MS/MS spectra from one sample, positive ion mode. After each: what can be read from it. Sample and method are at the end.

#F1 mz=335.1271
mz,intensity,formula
144.0656,100,C6H10NO3+
162.0760,81,C6H12NO4+
104.0532,41,C4H10NS+
146.0634,33,C6H12NOS+
66.8845,28,
98.0604,21,C5H8NO+
84.0448,19,C4H6NO+
102.0553,17,C4H8NO2+
80.9483,9,
56.0502,5,C3H6N+
61.0114,4,
66.8861,4,
174.0583,4,
127.9375,2,
100.0426,2,
Which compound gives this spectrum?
Ion C13H23N2O6S+, likely [M+H]+ of C13H22N2O6S; structure open. Class: Carboxylic acids and derivatives. Elutes at 314 s.
Ranked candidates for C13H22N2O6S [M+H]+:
  20% COC(=O)C(CCC(=O)O)NC(=O)C(CCSC)NC(C)=O (in silico)
  80% something else

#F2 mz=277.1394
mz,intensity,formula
188.0917,100,C8H14NO4+ (C3H7NO2 lost)
142.0863,96,C7H12NO2+
235.1691,5,
130.0499,4,C5H8NO3+
232.7893,3,
148.0605,3,
247.8258,3,
162.9230,3,
110.0545,3,
120.0811,3,
187.2022,3,
209.0906,3,
230.8825,3,
60.9580,2,
62.9178,2,
Best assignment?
Composition C11H21N2O6+; not identified further. Elutes at 298 s.

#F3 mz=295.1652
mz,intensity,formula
136.0757,100,C8H10NO+
259.1425,38,
120.0810,7,C8H10N+
257.1275,7,
196.0968,5,C10H14NO3+ (C5H9NO lost)
72.0816,5,C4H10N+
185.0582,4,
121.0645,3,
166.0864,3,
237.9899,3,
100.0316,3,
96.8939,3,
Best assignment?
Ion C15H23N2O4+, likely [M+H]+ of C15H22N2O4; structure open. Class: Carboxylic acids and derivatives. Elutes at 301 s.

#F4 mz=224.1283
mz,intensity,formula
224.1280,100,C12H18NO3+ (precursor)
165.0546,37,C9H9O3+ (C3H9N lost)
121.0649,12,C8H9O+
58.0659,8,C3H8N+
93.0704,8,C7H9+
156.9976,7,
200.9723,7,
199.0444,7,
60.0815,5,C3H10N+
139.9820,5,
177.9564,5,
96.8897,3,
156.9827,3,
197.0286,2,
167.9938,2,
155.9749,2,
79.0548,2,C6H7+
89.0603,2,
201.0595,1,
73.0289,1,
134.0000,1,
103.0759,1,
100.0849,1,
206.8234,1,
124.0764,1,
Which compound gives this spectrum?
Composition C12H18NO3+; not identified further. Elutes at 307 s.

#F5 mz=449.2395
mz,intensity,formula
169.0971,100,C8H13N2O2+
72.0814,77,C4H10N+
141.1022,67,C7H13N2O+
70.0657,51,C4H8N+
197.1286,48,C10H17N2O2+
169.1332,40,C9H17N2O+
67.0405,36,
268.1647,16,
378.2012,10,
86.0970,7,C5H12N+
240.1703,6,C12H22N3O2+
294.1669,5,C11H24N3O6+
182.0812,5,C9H12NO3+
58.0358,5,
135.8785,5,
273.0578,5,
425.9794,5,
294.1839,5,
136.1419,5,
166.8973,5,
60.0267,5,
67.9764,4,
77.9288,4,
209.0362,4,
63.0537,4,
53.9295,4,
59.0887,4,
Annotation?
Ion C22H33N4O6+, likely [M+H]+ of C22H32N4O6; structure open. Class: Polypeptides. Elutes at 298 s.
Ranked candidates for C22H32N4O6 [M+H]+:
  21% CC(N)C(=O)N1CCCC1C(=O)NC(C(=O)NC(Cc1ccc(O)cc1)C(=O)O)C(C)C (in silico)
  79% something else

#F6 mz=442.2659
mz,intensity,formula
169.1336,100,C9H17N2O+
197.1285,88,C10H17N2O2+
70.0658,85,C4H8N+
136.0757,45,C8H10NO+
300.1919,30,C14H26N3O4+
240.1343,17,C11H18N3O3+
203.1387,7,C9H19N2O3+
72.0813,4,C4H10N+
143.0817,4,C6H11N2O2+
361.8989,3,
146.0636,3,
86.0968,3,
65.0060,3,
88.9724,3,
299.9412,3,
262.8529,3,
177.0823,3,
210.1501,3,
111.0399,3,
203.9685,3,
258.0318,3,
Which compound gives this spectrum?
Ion C20H36N5O6+, likely [M+H]+ of C20H35N5O6; structure open. Elutes at 302 s.

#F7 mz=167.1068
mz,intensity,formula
167.1067,100,C10H15O2+ (precursor)
107.0859,65,C8H11+ (C2H4O2 lost)
109.0651,46,C7H9O+ (C3H6O lost)
149.0961,45,C10H13O+ (H2O lost)
149.0235,44,
121.1014,38,C9H13+ (CH2O2 lost)
125.0963,25,C8H13O+ (C2H2O lost)
93.0705,19,C7H9+ (C3H6O2 lost)
131.0858,15,C10H11+ (2 H2O lost)
139.0755,13,C8H11O2+ (C2H4 lost)
123.0806,11,C8H11O+ (C2H4O lost)
121.0650,11,C8H9O+ (C2H6O lost)
79.0548,10,C6H7+ (C4H8O2 lost)
111.0807,6,C7H11O+ (C3H4O lost)
81.0706,6,C6H9+ (C4H6O2 lost)
149.0452,5,
97.0651,5,C6H9O+ (C4H6O lost)
83.0497,5,C5H7O+ (C5H8O lost)
149.1326,4,
107.0495,4,C7H7O+ (C3H8O lost)
95.0496,3,C6H7O+ (C4H8O lost)
125.0598,3,C7H9O2+ (C3H6 lost)
96.8935,3,
140.8464,3,
139.1115,3,C9H15O+ (CO lost)
109.1012,3,C8H13+ (C2H2O2 lost)
59.0500,3,C3H7O+
What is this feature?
Composition C10H15O2+; not identified further. Elutes at 298 s.

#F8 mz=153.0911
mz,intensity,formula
153.0909,100,C9H13O2+ (precursor)
107.0860,65,C8H11+ (CH2O2 lost)
95.0496,63,C6H7O+ (C3H6O lost)
93.0704,62,C7H9+ (C2H4O2 lost)
111.0807,46,C7H11O+ (C2H2O lost)
135.0804,38,C9H11O+ (H2O lost)
97.0653,25,C6H9O+ (C3H4O lost)
125.0963,24,C8H13O+ (CO lost)
79.0547,21,C6H7+ (C3H6O2 lost)
125.0598,20,C7H9O2+ (C2H4 lost)
135.1169,18,
109.1015,17,C8H13+ (CO2 lost)
107.0495,17,C7H7O+ (C2H6O lost)
109.0652,16,C7H9O+ (C2H4O lost)
81.0705,14,C6H9+ (C3H4O2 lost)
69.0705,14,C5H9+ (C4H4O2 lost)
111.0443,13,C6H7O2+ (C3H6 lost)
83.0497,12,C5H7O+ (C4H6O lost)
95.0860,12,C7H11+ (C2H2O2 lost)
91.0545,5,C7H7+ (C2H6O2 lost)
57.0343,5,C3H5O+ (C6H8O lost)
71.0497,5,C4H7O+ (C5H6O lost)
83.0861,4,C6H11+ (C3H2O2 lost)
97.9538,3,
98.9952,3,
What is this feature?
Composition C9H13O2+; not identified further. Elutes at 295 s.

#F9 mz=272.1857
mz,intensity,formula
58.0659,100,C3H8N+
272.1854,85,C14H26NO4+ (precursor)
123.1169,30,C9H15+
140.1434,12,C9H18N+
115.0393,7,C5H7O3+
84.0814,4,
133.0496,3,
166.8876,2,
Identity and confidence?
Ion C14H26NO4+, likely [M+H]+ of C14H25NO4; structure open. Elutes at 311 s.
Ranked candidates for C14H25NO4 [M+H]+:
  25% COC(=O)CCC(=O)OC1CC(C)(C)NC(C)(C)C1
  23% CC1(C)CC(OC(=O)CCCC(=O)O)CC(C)(C)N1
  4% CC(CC(=O)OC1CC(C)(C)NC(C)(C)C1)C(=O)O
  48% something else

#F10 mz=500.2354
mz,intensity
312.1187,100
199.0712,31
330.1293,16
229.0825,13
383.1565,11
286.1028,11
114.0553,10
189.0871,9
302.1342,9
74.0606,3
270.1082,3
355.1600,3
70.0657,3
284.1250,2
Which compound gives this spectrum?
Unassigned. Elutes at 295 s.

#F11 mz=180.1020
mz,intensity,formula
120.0810,100,C8H10N+ (C2H4O2 lost)
162.0993,53,
59.0499,33,C3H7O+
180.1019,24,C10H14NO2+ (precursor)
120.0889,24,
122.0684,13,
121.0649,12,C8H9O+ (C2H5NO lost)
60.0533,12,
119.0859,5,C9H11+ (CH3NO2 lost)
163.0751,2,
What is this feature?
Ion C10H14NO2+, likely [M+H]+ of C10H13NO2; structure open. Elutes at 289 s.
Ranked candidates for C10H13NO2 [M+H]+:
  33% Methyl l-phenylalaninate, COC(=O)C(N)Cc1ccccc1
  67% something else

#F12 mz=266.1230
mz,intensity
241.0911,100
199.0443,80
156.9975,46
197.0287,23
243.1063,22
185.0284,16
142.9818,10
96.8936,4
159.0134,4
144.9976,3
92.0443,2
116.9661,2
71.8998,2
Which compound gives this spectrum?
Unassigned. Elutes at 317 s.

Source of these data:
Study organism: Bathymodiolus antarcticus|1684310
Mass spectrometer: Q Exactive
Preparation in this study: Gill filament tissue extracts analysed by UPLC-MS/MS on a Q Exactive.
Sample: material: gill filament
Study: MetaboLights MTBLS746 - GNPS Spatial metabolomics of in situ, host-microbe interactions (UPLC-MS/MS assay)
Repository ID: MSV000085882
